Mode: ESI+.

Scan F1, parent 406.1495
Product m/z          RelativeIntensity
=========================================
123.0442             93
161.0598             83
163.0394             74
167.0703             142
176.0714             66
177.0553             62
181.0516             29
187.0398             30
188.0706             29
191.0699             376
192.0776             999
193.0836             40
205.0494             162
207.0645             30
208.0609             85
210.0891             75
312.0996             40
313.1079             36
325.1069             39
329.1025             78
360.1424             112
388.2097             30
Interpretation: The ion is C20H24NO8+. Likely class: Benzodioxanes. Retention time: 7.5 min.
Peak formulas, by exact mass: 123.0442 = C7H7O2+; 161.0598 = C10H9O2+; 163.0394 = C9H7O3+; 167.0703 = C9H11O3+; 176.0714 = C10H10NO2+; 177.0553 = C10H9O3+; 191.0699 = C11H11O3+; 192.0776 = C11H12O3+•; 205.0494 = C11H9O4+; 208.0609 = C10H10NO4+; 329.1025 = C18H17O6+ (C2H7NO2 lost); 360.1424 = C19H22NO6+ (CH2O2 lost)

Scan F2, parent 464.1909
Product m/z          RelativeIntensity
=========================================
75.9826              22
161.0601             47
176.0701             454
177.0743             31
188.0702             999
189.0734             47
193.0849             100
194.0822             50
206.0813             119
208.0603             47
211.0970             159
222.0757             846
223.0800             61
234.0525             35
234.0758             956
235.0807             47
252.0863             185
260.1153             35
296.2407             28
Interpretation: Unknown. Retention time: 7.5 min.

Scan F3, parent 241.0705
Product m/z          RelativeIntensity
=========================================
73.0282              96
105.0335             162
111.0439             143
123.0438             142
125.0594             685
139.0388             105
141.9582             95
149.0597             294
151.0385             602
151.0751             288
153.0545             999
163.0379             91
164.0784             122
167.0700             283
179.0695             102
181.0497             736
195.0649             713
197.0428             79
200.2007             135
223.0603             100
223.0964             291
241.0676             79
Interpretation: C11H13O6+; most likely C11H12O6 as [M+H]+. No structure assigned. Retention time: 7.4 min.
Peak formulas, by exact mass: 73.0282 = C3H5O2+; 105.0335 = C7H5O+; 111.0439 = C6H7O2+; 123.0438 = C7H7O2+; 125.0594 = C7H9O2+; 139.0388 = C7H7O3+; 149.0597 = C9H9O2+ (C2H4O4 lost); 151.0385 = C8H7O3+ (C3H6O3 lost); 151.0751 = C9H11O2+ (C2H2O4 lost); 153.0545 = C8H9O3+ (C3H4O3 lost); 163.0379 = C9H7O3+ (C2H6O3 lost); 167.0700 = C9H11O3+ (C2H2O3 lost); 179.0695 = C10H11O3+ (CH2O3 lost); 181.0497 = C9H9O4+ (C2H4O2 lost); 195.0649 = C10H11O4+ (CH2O2 lost); 223.0603 = C11H11O5+ (H2O lost); 241.0676 = precursor

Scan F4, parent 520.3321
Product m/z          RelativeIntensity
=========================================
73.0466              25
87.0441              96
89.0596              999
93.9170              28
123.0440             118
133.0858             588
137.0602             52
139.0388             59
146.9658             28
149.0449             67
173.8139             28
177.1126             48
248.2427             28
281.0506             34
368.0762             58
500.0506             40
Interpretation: Best structure, with high confidence: undecaethylene glycol, OCCOCCOCCOCCOCCOCCOCCOCCOCCOCCOCCO (C22H46O12, [M+NH4]+). Likely class: Organooxygen compounds. Retention time: 7.6 min.
Peak formulas, by exact mass: 87.0441 = C4H7O2+; 89.0596 = C4H9O2+ (*CCOCCO); 123.0440 = C7H7O2+; 133.0858 = C6H13O3+ (*CCOCCOCCO); 137.0602 = C8H9O2+; 139.0388 = C7H7O3+; 149.0449 = C5H9O5+; 177.1126 = C8H17O4+ (*CCOCCOCCOCCO)
Structure candidates for C22H46O12 [M+NH4]+, most likely first: 0.92 undecaethylene glycol, OCCOCCOCCOCCOCCOCCOCCOCCOCCOCCOCCO; 0.08 other

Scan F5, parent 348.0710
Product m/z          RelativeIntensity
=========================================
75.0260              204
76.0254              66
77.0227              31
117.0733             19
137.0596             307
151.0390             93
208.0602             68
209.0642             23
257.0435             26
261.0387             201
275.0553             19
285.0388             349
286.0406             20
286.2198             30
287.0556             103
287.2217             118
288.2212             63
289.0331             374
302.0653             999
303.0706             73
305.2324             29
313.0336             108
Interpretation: The ion is C16H14NO8+. Retention time: 7.2 min.
Peak formulas, by exact mass: 137.0596 = C8H9O2+; 151.0390 = C8H7O3+; 208.0602 = C10H10NO4+; 261.0387 = C13H9O6+ (C3H5NO2 lost); 285.0388 = C15H9O6+ (CH5NO2 lost); 287.0556 = C15H11O6+ (CH3NO2 lost); 289.0331 = C14H9O7+ (C2H5NO lost); 302.0653 = C15H12NO6+ (CH2O2 lost); 313.0336 = C16H9O7+ (H2O + NH3 lost)

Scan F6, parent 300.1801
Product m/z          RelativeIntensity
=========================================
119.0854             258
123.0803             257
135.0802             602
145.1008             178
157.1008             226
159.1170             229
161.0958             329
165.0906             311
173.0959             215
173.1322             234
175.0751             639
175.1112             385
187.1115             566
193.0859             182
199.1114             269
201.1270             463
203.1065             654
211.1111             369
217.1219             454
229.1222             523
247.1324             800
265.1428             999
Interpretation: C15H26NO5+; most likely C15H22O5 as [M+NH4]+. No structure assigned. Retention time: 7.6 min.
Peak formulas, by exact mass: 119.0854 = C9H11+; 123.0803 = C8H11O+; 135.0802 = C9H11O+; 145.1008 = C11H13+; 157.1008 = C12H13+; 159.1170 = C12H15+; 161.0958 = C11H13O+; 165.0906 = C10H13O2+; 173.0959 = C12H13O+; 173.1322 = C13H17+; 175.1112 = C12H15O+; 187.1115 = C13H15O+; 199.1114 = C14H15O+; 201.1270 = C14H17O+ (CH9NO4 lost); 203.1065 = C13H15O2+ (C2H11NO3 lost); 211.1111 = C15H15O+ (H11NO4 lost); 217.1219 = C14H17O2+ (CH9NO3 lost); 229.1222 = C15H17O2+ (H9NO3 lost); 247.1324 = C15H19O3+ (2 H2O + NH3 lost); 265.1428 = C15H21O4+ (H2O + NH3 lost)

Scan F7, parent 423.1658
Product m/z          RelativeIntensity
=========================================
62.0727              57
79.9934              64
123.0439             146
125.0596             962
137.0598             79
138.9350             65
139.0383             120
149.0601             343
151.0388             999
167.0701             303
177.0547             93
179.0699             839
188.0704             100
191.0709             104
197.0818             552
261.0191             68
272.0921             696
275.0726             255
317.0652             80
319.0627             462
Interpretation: The ion is C21H27O9+. Retention time: 7.6 min.
Peak formulas, by exact mass: 123.0439 = C7H7O2+; 125.0596 = C7H9O2+; 137.0598 = C8H9O2+; 139.0383 = C7H7O3+; 149.0601 = C9H9O2+; 151.0388 = C8H7O3+; 167.0701 = C9H11O3+; 177.0547 = C10H9O3+; 179.0699 = C10H11O3+; 191.0709 = C11H11O3+

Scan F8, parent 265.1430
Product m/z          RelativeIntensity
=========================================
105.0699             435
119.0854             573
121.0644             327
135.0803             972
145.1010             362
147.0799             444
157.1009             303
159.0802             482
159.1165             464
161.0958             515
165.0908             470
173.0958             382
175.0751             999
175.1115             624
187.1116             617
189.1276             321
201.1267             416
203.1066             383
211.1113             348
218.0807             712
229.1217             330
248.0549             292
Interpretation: The ion is C15H21O4+. Possibly an in-source product of F6. Retention time: 7.6 min.
Peak formulas, by exact mass: 105.0699 = C8H9+; 119.0854 = C9H11+; 121.0644 = C8H9O+; 135.0803 = C9H11O+; 145.1010 = C11H13+; 147.0799 = C10H11O+; 157.1009 = C12H13+; 159.0802 = C11H11O+; 159.1165 = C12H15+; 161.0958 = C11H13O+; 165.0908 = C10H13O2+; 173.0958 = C12H13O+ (C3H8O3 lost); 175.0751 = C11H11O2+ (C4H10O2 lost); 175.1115 = C12H15O+ (C3H6O3 lost); 187.1116 = C13H15O+ (C2H6O3 lost); 189.1276 = C13H17O+ (C2H4O3 lost); 201.1267 = C14H17O+ (CH2O2 + H2O lost); 203.1066 = C13H15O2+ (C2H6O2 lost); 211.1113 = C15H15O+ (3 H2O lost); 229.1217 = C15H17O2+ (2 H2O lost)

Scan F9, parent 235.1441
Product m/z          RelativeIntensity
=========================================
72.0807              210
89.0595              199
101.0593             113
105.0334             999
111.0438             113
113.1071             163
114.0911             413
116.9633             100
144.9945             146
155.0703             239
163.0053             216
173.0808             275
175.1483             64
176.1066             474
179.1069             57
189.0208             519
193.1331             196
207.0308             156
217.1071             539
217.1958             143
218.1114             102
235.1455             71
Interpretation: C13H19N2O2+; most likely C13H18N2O2 as [M+H]+. No structure assigned. Likely class: Benzene and substituted derivatives. Retention time: 7.9 min.
Peak formulas, by exact mass: 72.0807 = C4H10N+; 101.0593 = C5H9O2+; 105.0334 = C7H5O+; 111.0438 = C6H7O2+; 113.1071 = C6H13N2+; 114.0911 = C6H12NO+; 176.1066 = C11H14NO+ (C2H5NO lost); 179.1069 = C11H15O2+ (C2H4N2 lost); 193.1331 = C11H17N2O+ (C2H2O lost); 235.1455 = precursor
Structure candidates for C13H18N2O2 [M+H]+, most likely first: 0.16 CC(=O)NCCCCNC(=O)c1ccccc1 (in silico); 0.84 other

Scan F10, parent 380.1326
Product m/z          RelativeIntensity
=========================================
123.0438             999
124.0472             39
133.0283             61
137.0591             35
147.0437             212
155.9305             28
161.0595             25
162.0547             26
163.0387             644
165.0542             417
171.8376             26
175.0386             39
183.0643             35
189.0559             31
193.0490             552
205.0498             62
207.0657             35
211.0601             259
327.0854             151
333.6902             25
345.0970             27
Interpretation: C18H22NO8+; most likely C18H18O8 as [M+NH4]+. No structure assigned. Likely class: Flavonoids. Retention time: 7.6 min.
Peak formulas, by exact mass: 123.0438 = C7H7O2+; 133.0283 = C8H5O2+; 147.0437 = C9H7O2+; 163.0387 = C9H7O3+; 165.0542 = C9H9O3+; 193.0490 = C10H9O4+; 205.0498 = C11H9O4+; 211.0601 = C10H11O5+; 327.0854 = C18H15O6+ (2 H2O + NH3 lost)

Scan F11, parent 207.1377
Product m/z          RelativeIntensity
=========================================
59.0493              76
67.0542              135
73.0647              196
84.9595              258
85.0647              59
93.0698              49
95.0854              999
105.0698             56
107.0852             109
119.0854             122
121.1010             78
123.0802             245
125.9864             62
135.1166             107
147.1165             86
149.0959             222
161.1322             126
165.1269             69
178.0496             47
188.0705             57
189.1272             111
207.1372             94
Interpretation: The ion is C13H19O2+. Retention time: 7.9 min.
Peak formulas, by exact mass: 59.0493 = C3H7O+; 67.0542 = C5H7+; 73.0647 = C4H9O+; 85.0647 = C5H9O+; 93.0698 = C7H9+; 95.0854 = C7H11+; 105.0698 = C8H9+; 107.0852 = C8H11+; 119.0854 = C9H11+ (C4H8O2 lost); 121.1010 = C9H13+ (C4H6O2 lost); 123.0802 = C8H11O+ (C5H8O lost); 135.1166 = C10H15+ (C3H4O2 lost); 147.1165 = C11H15+ (C2H4O2 lost); 149.0959 = C10H13O+ (C3H6O lost); 161.1322 = C12H17+ (CH2O2 lost); 165.1269 = C11H17O+ (C2H2O lost); 189.1272 = C13H17O+ (H2O lost); 207.1372 = precursor
Structure candidates for C13H18O2 [M+H]+, most likely first: 0.08 4-Oxo-b-ionone, CC(=O)C=CC1=C(C)C(=O)CCC1(C)C; 0.05 3,5,5-trimethyl-4-[(E)-3-oxobut-1-enyl]cyclohex-2-en-1-one, CC(=O)C=CC1C(C)=CC(=O)CC1(C)C; 0.87 other

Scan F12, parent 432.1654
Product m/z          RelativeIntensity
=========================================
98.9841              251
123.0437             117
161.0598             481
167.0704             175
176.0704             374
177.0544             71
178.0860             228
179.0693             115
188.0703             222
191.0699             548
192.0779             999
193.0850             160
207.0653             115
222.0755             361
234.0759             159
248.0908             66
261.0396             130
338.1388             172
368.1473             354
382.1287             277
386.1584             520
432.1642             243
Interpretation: C22H26NO8+; most likely C22H25NO8 as [M+H]+. No structure assigned. Retention time: 7.3 min.
Peak formulas, by exact mass: 123.0437 = C7H7O2+; 161.0598 = C10H9O2+; 167.0704 = C9H11O3+; 176.0704 = C10H10NO2+; 177.0544 = C10H9O3+; 178.0860 = C10H12NO2+; 179.0693 = C10H11O3+; 188.0703 = C11H10NO2+; 191.0699 = C11H11O3+; 192.0779 = C11H12O3+•; 193.0850 = C11H13O3+; 207.0653 = C11H11O4+; 222.0755 = C11H12NO4+; 234.0759 = C12H12NO4+; 248.0908 = C13H14NO4+; 261.0396 = C13H9O6+; 338.1388 = C20H20NO4+ (C2H6O4 lost); 368.1473 = C21H22NO5+ (CH2O2 + H2O lost); 382.1287 = C21H20NO6+ (CH6O2 lost); 386.1584 = C21H24NO6+ (CH2O2 lost); 432.1642 = precursor

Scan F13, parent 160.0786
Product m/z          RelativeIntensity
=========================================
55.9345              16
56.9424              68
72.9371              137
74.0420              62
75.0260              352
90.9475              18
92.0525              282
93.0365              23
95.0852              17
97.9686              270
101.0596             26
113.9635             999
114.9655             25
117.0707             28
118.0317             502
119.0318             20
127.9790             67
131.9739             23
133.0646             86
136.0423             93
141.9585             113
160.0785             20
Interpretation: No confident match or formula. Retention time: 7.2 min.

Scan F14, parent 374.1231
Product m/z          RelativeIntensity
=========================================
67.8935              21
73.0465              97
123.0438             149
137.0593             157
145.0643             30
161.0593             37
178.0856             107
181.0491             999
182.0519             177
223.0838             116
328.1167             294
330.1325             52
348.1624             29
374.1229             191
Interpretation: C19H20NO7+; most likely C19H19NO7 as [M+H]+. No structure assigned. Retention time: 7.2 min.
Peak formulas, by exact mass: 123.0438 = C7H7O2+; 137.0593 = C8H9O2+; 178.0856 = C10H12NO2+; 181.0491 = C9H9O4+; 223.0838 = C11H13NO4+•; 328.1167 = C18H18NO5+ (CH2O2 lost); 330.1325 = C18H20NO5+ (CO2 lost); 374.1229 = precursor

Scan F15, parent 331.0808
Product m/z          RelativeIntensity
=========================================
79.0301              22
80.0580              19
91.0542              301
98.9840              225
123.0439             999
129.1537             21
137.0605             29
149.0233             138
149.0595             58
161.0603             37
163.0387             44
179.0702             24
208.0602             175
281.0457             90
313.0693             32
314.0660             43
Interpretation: The ion is C17H15O7+. Retention time: 7.9 min.
Peak formulas, by exact mass: 91.0542 = C7H7+; 123.0439 = C7H7O2+; 149.0233 = C8H5O3+; 149.0595 = C9H9O2+; 163.0387 = C9H7O3+; 281.0457 = C16H9O5+ (CH6O2 lost)

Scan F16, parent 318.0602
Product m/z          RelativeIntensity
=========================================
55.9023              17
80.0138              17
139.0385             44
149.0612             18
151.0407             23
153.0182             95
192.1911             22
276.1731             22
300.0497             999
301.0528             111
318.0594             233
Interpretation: Ion C15H12NO7+; neutral C15H11NO7, RDBE 11; structure open. Retention time: 7.5 min.
Peak formulas, by exact mass: 139.0385 = C7H7O3+; 153.0182 = C7H5O4+; 300.0497 = C15H10NO6+ (H2O lost); 318.0594 = precursor

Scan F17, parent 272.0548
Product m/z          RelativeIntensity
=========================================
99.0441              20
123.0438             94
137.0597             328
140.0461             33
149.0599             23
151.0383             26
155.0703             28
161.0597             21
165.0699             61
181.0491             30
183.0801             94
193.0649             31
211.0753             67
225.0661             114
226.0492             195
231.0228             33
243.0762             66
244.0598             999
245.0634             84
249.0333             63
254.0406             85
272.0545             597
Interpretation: C14H10NO5+; most likely C14H9NO5 as [M+H]+. No structure assigned. Retention time: 7.8 min.
Peak formulas, by exact mass: 165.0699 = C13H9+; 226.0492 = C13H8NO3+ (CH2O2 lost); 244.0598 = C13H10NO4+ (CO lost); 272.0545 = precursor

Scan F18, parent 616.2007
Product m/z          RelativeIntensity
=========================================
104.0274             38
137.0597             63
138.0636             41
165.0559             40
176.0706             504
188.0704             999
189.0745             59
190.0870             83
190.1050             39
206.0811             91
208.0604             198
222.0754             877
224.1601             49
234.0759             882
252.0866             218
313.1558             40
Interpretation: Unassigned. Retention time: 7.4 min.

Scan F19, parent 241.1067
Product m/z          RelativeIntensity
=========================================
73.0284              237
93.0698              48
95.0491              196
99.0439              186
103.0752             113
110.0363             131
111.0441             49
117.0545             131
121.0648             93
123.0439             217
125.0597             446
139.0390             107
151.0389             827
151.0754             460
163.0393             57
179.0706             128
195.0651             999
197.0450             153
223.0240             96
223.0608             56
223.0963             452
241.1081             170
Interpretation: C12H17O5+; most likely C12H16O5 as [M+H]+. No structure assigned. Retention time: 7.3 min.
Peak formulas, by exact mass: 73.0284 = C3H5O2+; 93.0698 = C7H9+; 95.0491 = C6H7O+; 99.0439 = C5H7O2+; 103.0752 = C5H11O2+; 110.0363 = C6H6O2+•; 111.0441 = C6H7O2+; 117.0545 = C5H9O3+; 121.0648 = C8H9O+; 123.0439 = C7H7O2+; 125.0597 = C7H9O2+; 139.0390 = C7H7O3+; 151.0389 = C8H7O3+ (C4H10O2 lost); 151.0754 = C9H11O2+ (C3H6O3 lost); 163.0393 = C9H7O3+ (C3H10O2 lost); 179.0706 = C10H11O3+ (C2H6O2 lost); 195.0651 = C10H11O4+ (C2H6O lost); 197.0450 = C9H9O5+ (C3H8 lost); 223.0963 = C12H15O4+ (H2O lost); 241.1081 = precursor

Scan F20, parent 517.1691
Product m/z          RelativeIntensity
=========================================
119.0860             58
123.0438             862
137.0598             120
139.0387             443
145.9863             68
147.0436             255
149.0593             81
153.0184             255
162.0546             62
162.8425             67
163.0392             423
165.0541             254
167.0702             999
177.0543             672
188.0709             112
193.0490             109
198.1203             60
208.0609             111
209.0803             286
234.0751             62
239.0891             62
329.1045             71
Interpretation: C26H29O11+; most likely C26H28O11 as [M+H]+. No structure assigned. Retention time: 7.6 min.
Peak formulas, by exact mass: 119.0860 = C9H11+; 123.0438 = C7H7O2+; 137.0598 = C8H9O2+; 139.0387 = C7H7O3+; 147.0436 = C9H7O2+; 149.0593 = C9H9O2+; 153.0184 = C7H5O4+; 163.0392 = C9H7O3+; 165.0541 = C9H9O3+; 167.0702 = C9H11O3+; 177.0543 = C10H9O3+; 193.0490 = C10H9O4+; 209.0803 = C11H13O4+

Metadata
Listed for the study as a whole: Bacteria, Fungi
Instrument: Q Exactive Plus
Run details: extract: 50% methanol soak; material: wood shavings extract; method: reverse phase LC-MS/MS, Q Exactive Plus
Data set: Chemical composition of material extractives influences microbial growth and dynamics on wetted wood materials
